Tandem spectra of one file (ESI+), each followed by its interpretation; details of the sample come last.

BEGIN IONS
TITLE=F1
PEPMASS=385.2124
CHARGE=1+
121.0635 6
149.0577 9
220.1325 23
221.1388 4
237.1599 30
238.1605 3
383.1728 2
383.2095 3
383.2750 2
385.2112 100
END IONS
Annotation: Fragment formulas: 237.1599 C13H21N2O2+, 220.1325 C13H18NO2+, 121.0635 C8H9O+. Ion formula C22H29N2O4+; adduct and structure open. tR 3.7 min.

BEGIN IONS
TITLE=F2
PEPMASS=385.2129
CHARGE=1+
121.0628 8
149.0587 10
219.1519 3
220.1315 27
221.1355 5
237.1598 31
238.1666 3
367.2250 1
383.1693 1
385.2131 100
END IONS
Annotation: Fragment formulas: 237.1598 C13H21N2O2+, 220.1315 C13H18NO2+, 149.0587 C9H9O2+. Ion formula C22H29N2O4+; adduct and structure open. tR 3.7 min.

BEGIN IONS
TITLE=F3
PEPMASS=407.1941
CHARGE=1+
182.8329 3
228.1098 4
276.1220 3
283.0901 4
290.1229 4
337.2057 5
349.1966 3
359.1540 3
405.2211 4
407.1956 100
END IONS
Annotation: C22H28N2NaO4+; most likely C22H28N2O4 as [M+Na]+. No structure assigned. This ion alone may not settle the call. tR 3.6 min.

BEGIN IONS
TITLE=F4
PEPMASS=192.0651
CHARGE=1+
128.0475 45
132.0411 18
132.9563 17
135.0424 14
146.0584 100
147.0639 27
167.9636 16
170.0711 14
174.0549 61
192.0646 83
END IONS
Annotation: Fragment formulas: 174.0549 C10H8NO2+, 146.0584 C9H8NO+, 135.0424 C8H7O2+. C10H10NO3+; most likely C10H9NO3 as [M+H]+. No structure assigned. tR 2.6 min.
Ranked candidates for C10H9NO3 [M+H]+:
  (2-oxo-2,3-dihydro-1H-indol-3-yl)acetic acid, O=C(O)CC1C(O)=Nc2ccccc21: 0.26
  2-oxo-1,2,3,4-tetrahydroquinoline-4-carboxylic acid, O=C(O)C1CC(O)=Nc2ccccc21: 0.03
  something else: 0.71

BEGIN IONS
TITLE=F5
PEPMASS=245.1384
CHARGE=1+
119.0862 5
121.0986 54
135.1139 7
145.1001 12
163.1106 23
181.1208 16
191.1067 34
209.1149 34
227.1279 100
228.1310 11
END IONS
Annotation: Fragment formulas: 227.1279 C12H19O4+, 209.1149 C12H17O3+, 191.1067 C12H15O2+, 181.1208 C11H17O2+, 163.1106 C11H15O+, 145.1001 C11H13+. C12H21O5+; most likely C12H20O5 as [M+H]+. No structure assigned. tR 2.7 min.

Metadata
Species: Mus musculus
Instrument: maXis
Preparation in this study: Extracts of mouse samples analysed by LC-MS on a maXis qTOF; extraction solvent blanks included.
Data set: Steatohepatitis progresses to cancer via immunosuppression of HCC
